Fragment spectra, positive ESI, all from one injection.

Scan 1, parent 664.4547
strong (>30%): 184.0729 523.4352 [C32H59O5+]
medium (5-30%): 167.1423 [C11H19O+] 185.0776 241.1801 [C14H25O3+] 524.4399 527.3714 664.4603 [precursor]
weak (<5%): 95.0868 149.1324 [C11H17+] 265.2527 [C18H33O+] 339.2908 525.4382
Interpretation: Ion formula C34H67NO9P+; adduct and structure open. Likely class: Glycerophospholipids. Confidence 0.92. Observed at 495 s.

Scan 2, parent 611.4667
strong (>30%): 133.1001 [C10H13+] 147.1163 [C11H15+] 159.1162 [C12H15+] 259.2064 333.2422 [C21H33O3+] 335.2580 [C21H35O3+] 611.4659 [precursor]
medium (5-30%): 95.0855 [C7H11+] 107.0851 [C8H11+] 109.1000 [C8H13+] 119.0849 [C9H11+] 121.1006 [C9H13+] 131.0849 [C10H11+] 149.1331 161.1322 [C12H17+] 173.1311 [C13H17+] 199.1462 241.1950 [C18H25+] 261.2216 [C18H29O+] 283.2656 336.2622 593.4532 [C39H61O4+]
Interpretation: Ion formula C39H63O5+; adduct and structure open. Confidence 0.99. Observed at 552 s.

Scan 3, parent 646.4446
strong (>30%): 505.4272 506.4269
medium (5-30%): 95.0857 [C7H11+] 109.0996 169.1576 [C11H21O+] 184.0708 212.2009 [C13H26NO+] 507.4331
weak (<5%): 81.0709 147.1169 [C11H15+] 263.2376
Interpretation: Precursor ion composition C34H65NO8P+; no structure assigned. Observed at 566 s.

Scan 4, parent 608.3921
strong (>30%): 467.3730 [C28H51O5+] 468.3768
medium (5-30%): 109.1007 [C8H13+] 155.1064 [C9H15O2+] 239.2378 313.2739 [C19H37O3+] 469.3796
weak (<5%): 198.1483 [C11H20NO2+] 229.1439 [C12H21O4+]
Interpretation: Ion formula C30H59NO9P+; adduct and structure open. Likely class: Glycerophospholipids. Confidence 1.00. Observed at 482 s.

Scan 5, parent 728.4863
strong (>30%): 219.1745 [C15H23O+] 587.4670 [C37H63O5+] 588.4709
medium (5-30%): 220.1769 275.2002 [C18H27O2+] 276.2043 313.2727 [C19H37O3+] 318.2415 [C20H32NO2+] 349.2375 [C21H33O4+] 571.4719 [C37H63O4+] 589.4724
weak (<5%): 728.4901 [precursor]
Interpretation: [M+H]+ of PE 34:4;O, C39H70NO9P. Confidence 0.96. Observed at 562 s.

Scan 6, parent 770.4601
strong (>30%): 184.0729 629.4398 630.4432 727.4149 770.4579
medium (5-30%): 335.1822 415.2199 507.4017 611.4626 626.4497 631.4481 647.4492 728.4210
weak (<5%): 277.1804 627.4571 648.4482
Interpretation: No annotation. Observed at 503 s.

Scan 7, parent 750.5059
strong (>30%): 184.0727 613.4821 [C39H65O5+]
medium (5-30%): 219.1736 [C15H23O+] 275.2013 277.2165 [C18H29O2+] 609.4489 610.4539 614.4854 707.4283
weak (<5%): 185.0749 349.2397 708.4236
Interpretation: [M+H]+ of PC 34:6, C42H72NO8P (rule-based lipid annotation). Only the total of carbons and double bonds is known. Observed at 565 s.

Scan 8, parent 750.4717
strong (>30%): 219.1740 [C15H23O+] 609.4510 [C39H61O5+] 610.4551
medium (5-30%): 184.0724 220.1762 275.2004 [C18H27O2+] 335.2583 [C21H35O3+] 567.4047 [C36H55O5+] 593.4560 [C39H61O4+] 611.4557
weak (<5%): 95.0850 [C7H11+] 276.2034 277.1778 [C17H25O3+] 750.4706 [precursor]
Interpretation: Ion formula C41H69NO9P+; adduct and structure open. Likely class: Glycerophospholipids. Confidence 0.98. Observed at 521 s.

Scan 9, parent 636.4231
strong (>30%): 495.4038 [C30H55O5+] 496.4076
medium (5-30%): 226.1799 [C13H24NO2+] 239.2384 313.2728 [C19H37O3+] 467.3733 [C28H51O5+] 481.3890 [C29H53O5+] 497.4102 618.4119 [C32H61NO8P+]
weak (<5%): 109.1008 [C8H13+] 123.1160 [C9H15+] 147.1162 [C11H15+] 208.1687 [C13H22NO+] 224.1634 [C13H22NO2+] 536.4324
Interpretation: Ion formula C32H63NO9P+; adduct and structure open. Confidence 1.00. Observed at 505 s.

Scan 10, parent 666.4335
strong (>30%): 184.0734 525.4155 [C31H57O6+] 526.4171
medium (5-30%): 149.1307 167.1414 185.0745 213.1488 [C12H21O3+] 231.1586 [C12H23O4+] 269.1743 [C15H25O4+] 313.2745 504.4133 522.4220 527.3686 [C26H56O8P+] 527.4197 625.3448 663.4722
weak (<5%): 239.2389
Interpretation: Ion formula C33H65NO10P+; adduct and structure open. Confidence 0.99. Observed at 490 s.

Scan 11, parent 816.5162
strong (>30%): 184.0730 633.4498 634.4532 757.4425 [C41H67NaO9P+] 816.5147 [precursor]
medium (5-30%): 86.0964 [C5H12N+] 146.9815 [C2H5NaO4P+] 635.4559 758.4450
weak (<5%): 185.0756 759.4476
Interpretation: Ion C44H76NNaO9P+, likely [M+Na]+ of C44H76NO9P; structure open. Likely class: Glycerophospholipids. Confidence 0.93. Observed at 517 s.

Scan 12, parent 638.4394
strong (>30%): 497.4200 [C30H57O5+] 498.4239
medium (5-30%): 149.1320 [C11H17+] 167.1425 [C11H19O+] 239.2365 [C16H31O+] 241.1799 [C14H25O3+] 313.2736 [C19H37O3+] 494.3939 [C26H57NO5P+] 499.4240
weak (<5%): 228.1959 [C13H26NO2+]
Interpretation: Ion formula C32H65NO9P+; adduct and structure open. Likely class: Glycerophospholipids. Confidence 1.00. Observed at 487 s.

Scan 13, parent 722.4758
strong (>30%): 581.4554 [C38H61O4+] 582.4601
medium (5-30%): 121.1011 [C9H13+] 583.4601
weak (<5%): 135.1161 [C10H15+] 184.0726 304.2638 [C20H34NO+]
Interpretation: Lipid: PE 35:6 (C40H68NO8P, [M+H]+). Observed at 570 s.

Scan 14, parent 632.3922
strong (>30%): 491.3721 [C30H51O5+] 492.3775
medium (5-30%): 109.1011 [C8H13+] 155.1070 [C9H15O2+] 173.1158 [C9H17O3+] 184.0720 493.3848
weak (<5%): 180.1376 [C11H18NO+]
Interpretation: Ion formula C32H59NO9P+; adduct and structure open. Likely class: Glycerophospholipids. Confidence 0.97. Observed at 464 s.

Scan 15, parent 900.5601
strong (>30%): 597.4874 [C39H65O4+] 598.4916
medium (5-30%): 184.0735 188.0912 [C8H14NO4+] 206.1007 [C8H16NO5+] 599.4950
Interpretation: Ion C47H83NO13P+, likely [M+H]+ of C47H82NO13P; structure open. Likely class: Glycerophospholipids. Confidence 0.97. Observed at 588 s.

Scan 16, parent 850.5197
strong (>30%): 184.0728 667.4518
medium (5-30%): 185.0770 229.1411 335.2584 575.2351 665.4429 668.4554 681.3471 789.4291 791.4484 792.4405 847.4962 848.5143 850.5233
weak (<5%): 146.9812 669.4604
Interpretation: Unknown. Observed at 443 s.

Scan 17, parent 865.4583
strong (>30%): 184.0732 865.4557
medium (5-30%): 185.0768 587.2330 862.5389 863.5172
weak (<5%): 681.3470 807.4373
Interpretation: Unknown. Observed at 445 s.

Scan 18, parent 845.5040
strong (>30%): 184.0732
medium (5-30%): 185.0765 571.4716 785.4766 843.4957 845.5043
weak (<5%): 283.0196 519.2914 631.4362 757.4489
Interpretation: No annotation. Observed at 526 s.

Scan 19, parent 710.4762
strong (>30%): 569.4567 [C37H61O4+] 570.4597
medium (5-30%): 109.0992 135.1164 [C10H15+] 184.0722 261.2220 507.3672 571.4648 573.4879 [C37H65O4+]
weak (<5%): 81.0686 107.0837 121.1007 [C9H13+] 149.1311 [C11H17+] 235.2049 [C16H27O+] 278.2461 [C18H32NO+]
Interpretation: Ion formula C39H69NO8P+; adduct and structure open. Likely class: Glycerophospholipids. Confidence 0.97. Observed at 576 s.

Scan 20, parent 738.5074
strong (>30%): 597.4882 [C39H65O4+] 598.4889
medium (5-30%): 95.0856 [C7H11+] 97.0999 [C7H13+] 131.0855 [C10H11+] 135.1167 [C10H15+] 159.1179 184.0717 259.2050 [C18H27O+] 302.2474 [C20H32NO+] 315.2316 [C21H31O2+] 316.2354 339.2868 599.4941
weak (<5%): 133.1002 [C10H13+] 265.2500 735.5079
Interpretation: Ion formula C41H73NO8P+; adduct and structure open. Likely class: Glycerophospholipids. Confidence 0.96. Observed at 559 s.

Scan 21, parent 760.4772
strong (>30%): 184.0729 263.1639 [C16H23O3+] 337.2007 [C19H29O5+] 339.2899 [C21H39O3+] 601.4450 619.4570 [C37H63O7+] 620.4606 715.4080
medium (5-30%): 123.0439 [C7H7O2+] 189.1629 [C14H21+] 235.1690 [C15H23O2+] 264.1646 281.1750 [C16H25O4+] 307.2240 340.2931 602.4539 [C33H65NO6P+] 621.4647 625.4488 716.4074 743.4371 757.4832 760.4710 [precursor]
Interpretation: Ion formula C39H71NO11P+; adduct and structure open. Likely class: Glycerophospholipids. Confidence 0.96. Observed at 499 s.

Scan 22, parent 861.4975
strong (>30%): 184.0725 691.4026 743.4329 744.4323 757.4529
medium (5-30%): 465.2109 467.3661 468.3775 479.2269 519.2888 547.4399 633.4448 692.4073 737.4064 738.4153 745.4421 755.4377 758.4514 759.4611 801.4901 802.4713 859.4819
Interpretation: No confident match or formula. Observed at 528 s.

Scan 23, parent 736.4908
strong (>30%): 184.0731 595.4702 [C39H63O4+] 596.4749
medium (5-30%): 121.1019 149.1302 185.0758 261.2212 [C18H29O+] 304.2612 [C20H34NO+] 317.2469 [C21H33O2+] 335.2558 [C21H35O3+] 597.4789
weak (<5%): 81.0701 [C6H9+] 105.0698 [C8H9+] 109.0994 135.1172 [C10H15+] 147.1160 [C11H15+] 243.2124 736.4918 [precursor]
Interpretation: Ion formula C41H71NO8P+; adduct and structure open. Likely class: Glycerophospholipids. Confidence 1.00. Observed at 531 s.

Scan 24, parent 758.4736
strong (>30%): 120.9657 164.0077 [C2H8NNaO4P+] 595.4717 [C39H63O4+] 617.4547 618.4583 715.4301 [C39H65NaO8P+] 758.4730 [precursor]
medium (5-30%): 184.0729 437.2053 [C21H35NaO6P+] 596.4760 597.4813 619.4603 716.4341
weak (<5%): 145.9975 [C2H6NNaO3P+] 615.4997
Interpretation: Ion formula C41H70NNaO8P+; adduct and structure open. Likely class: Glycerophospholipids. Confidence 0.92. Observed at 586 s.

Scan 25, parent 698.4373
strong (>30%): 184.0723 515.3707
medium (5-30%): 146.9818 [C2H5NaO4P+] 185.0755 516.3753 639.3624 [C32H57NaO9P+] 640.3682 696.4191 696.4740 698.4388 [precursor]
weak (<5%): 198.9720
Interpretation: Ion formula C35H66NNaO9P+; adduct and structure open. Likely class: Glycerophospholipids. Confidence 0.93. Observed at 500 s.

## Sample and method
Source given for the study: food metagenome
MS platform: maXis
Preparation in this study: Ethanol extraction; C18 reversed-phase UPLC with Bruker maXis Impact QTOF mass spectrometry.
Sample: extract: ethanol; material: food; method: C18 RP-UPLC, Bruker maXis Impact QTOF
Data set: ONR - Human Diet - QTOF
Tags: food
